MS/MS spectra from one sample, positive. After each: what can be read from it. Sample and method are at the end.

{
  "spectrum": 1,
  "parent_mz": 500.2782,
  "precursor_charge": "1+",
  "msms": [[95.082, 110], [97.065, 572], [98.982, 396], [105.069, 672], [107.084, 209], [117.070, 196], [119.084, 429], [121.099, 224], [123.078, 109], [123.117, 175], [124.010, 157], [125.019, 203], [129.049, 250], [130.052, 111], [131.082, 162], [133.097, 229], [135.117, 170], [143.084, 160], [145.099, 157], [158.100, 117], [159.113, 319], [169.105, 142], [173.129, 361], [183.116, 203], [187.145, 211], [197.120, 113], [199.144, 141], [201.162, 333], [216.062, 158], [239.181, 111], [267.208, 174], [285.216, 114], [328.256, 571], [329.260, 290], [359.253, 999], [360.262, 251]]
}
Ion formula C25H43NO7P+; adduct and structure open. Likely class: Glycerophospholipids. (p = 0.98). It comes off at 333 s.
Fragment ions: 267.208: C13H32O3P+; 239.181: C18H23+; 216.062: C5H15NO6P+; 183.116: C14H15+; 135.117: C10H15+; 123.117: C9H15+; 119.084: C9H11+; 117.070: C9H9+; 107.084: C8H11+; 105.069: C8H9+; 97.065: C6H9O+

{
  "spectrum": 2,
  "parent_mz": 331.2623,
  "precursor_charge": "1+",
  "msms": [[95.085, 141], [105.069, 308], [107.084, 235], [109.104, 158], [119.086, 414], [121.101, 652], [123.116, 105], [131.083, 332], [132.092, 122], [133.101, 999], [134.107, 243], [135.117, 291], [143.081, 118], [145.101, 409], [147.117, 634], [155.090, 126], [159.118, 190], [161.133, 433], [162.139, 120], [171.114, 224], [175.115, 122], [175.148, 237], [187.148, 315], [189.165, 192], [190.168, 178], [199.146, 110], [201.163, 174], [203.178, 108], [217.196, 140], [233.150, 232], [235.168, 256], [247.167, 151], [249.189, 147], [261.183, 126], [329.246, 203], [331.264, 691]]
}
Ion formula C22H35O2+; adduct and structure open. (p = 1.00). It comes off at 397 s.
Fragment ions: 331.264: C22H35O2+ (precursor); 261.183: C17H25O2+ loss of C5H10; 247.167: C16H23O2+ loss of C6H12; 235.168: C15H23O2+ loss of C7H12; 217.196: C16H25+ loss of C6H10O2; 203.178: C15H23+ loss of C7H12O2; 201.163: C15H21+ loss of C7H14O2; 189.165: C14H21+ loss of C8H14O2; 187.148: C14H19+ loss of C8H16O2; 175.148: C13H19+ loss of C9H16O2; 161.133: C12H17+ loss of C10H18O2; 147.117: C11H15+ loss of C11H20O2; 145.101: C11H13+ loss of C11H22O2; 135.117: C10H15+ loss of C12H20O2; 133.101: C10H13+ loss of C12H22O2; 123.116: C9H15+; 121.101: C9H13+; 119.086: C9H11+; 107.084: C8H11+; 95.085: C7H11+

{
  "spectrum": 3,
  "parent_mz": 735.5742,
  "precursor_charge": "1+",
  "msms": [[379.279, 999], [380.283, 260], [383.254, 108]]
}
Ion formula C42H80NaO8+; adduct and structure open. Likely class: Glycerolipids. (p = 0.95). It comes off at 449 s.
Fragment ions: 379.279: C21H40NaO4+

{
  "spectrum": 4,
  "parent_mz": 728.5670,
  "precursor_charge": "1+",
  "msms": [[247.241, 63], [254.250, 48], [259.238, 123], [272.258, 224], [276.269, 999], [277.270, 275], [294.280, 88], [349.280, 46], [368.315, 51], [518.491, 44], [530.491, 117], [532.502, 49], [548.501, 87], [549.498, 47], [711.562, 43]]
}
Lipid HexCer 35:2;O3 (C41H77NO9, [M+H]+); chains and positions are not fixed. (p = 0.92). It comes off at 530 s.
Fragment ions: 548.501: C35H66NO3+ loss of C6H12O6; 518.491: C34H64NO2+; 368.315: C22H42NO3+; 294.280: C19H36NO+; 276.269: C19H34N+; 272.258: C16H34NO2+; 254.250: C16H32NO+; 247.241: C18H31+

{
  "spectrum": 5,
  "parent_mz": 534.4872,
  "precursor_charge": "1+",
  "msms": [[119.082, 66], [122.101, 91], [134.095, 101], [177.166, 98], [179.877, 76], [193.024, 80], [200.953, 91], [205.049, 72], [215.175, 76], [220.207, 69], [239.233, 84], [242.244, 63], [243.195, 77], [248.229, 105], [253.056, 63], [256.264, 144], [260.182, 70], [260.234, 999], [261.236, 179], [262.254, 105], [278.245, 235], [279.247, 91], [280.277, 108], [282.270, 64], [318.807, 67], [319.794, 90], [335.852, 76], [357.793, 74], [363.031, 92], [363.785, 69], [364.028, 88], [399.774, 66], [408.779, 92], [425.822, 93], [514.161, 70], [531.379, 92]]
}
Ion formula C34H64NO3+; adduct and structure open. (p = 0.92). It comes off at 553 s.
Fragment ions: 262.254: C18H32N+; 256.264: C16H34NO+; 243.195: C14H27O3+; 220.207: C15H26N+

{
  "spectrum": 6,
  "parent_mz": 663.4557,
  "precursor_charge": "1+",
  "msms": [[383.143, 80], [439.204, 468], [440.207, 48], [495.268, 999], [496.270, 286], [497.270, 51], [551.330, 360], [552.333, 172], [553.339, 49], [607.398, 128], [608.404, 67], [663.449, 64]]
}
Tris(2,4-di-tert-butylphenyl)phosphate, C42H63O4P, [M+H]+, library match (level 2). SMILES CC(C)(C)c1ccc(OP(=O)(Oc2ccc(C(C)(C)C)cc2C(C)(C)C)Oc2ccc(C(C)(C)C)cc2C(C)(C)C)c(C(C)(C)C)c1. Belongs to Organic phosphoric acids and derivatives. It comes off at 622 s.
Fragment ions: 551.330: C34H48O4P+ loss of C8H16; 495.268: C30H40O4P+ loss of C12H24; 439.204: C26H32O4P+; 383.143: C22H24O4P+

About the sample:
Sample origin: Oculina patagonica
Acquired on: maXis
Method: C18 reversed phase, ESI positive, maXis Q-TOF
Material: coral tissue
Treatment: coral with the two vibrios in the same membrane
Setting: 20 °C
Data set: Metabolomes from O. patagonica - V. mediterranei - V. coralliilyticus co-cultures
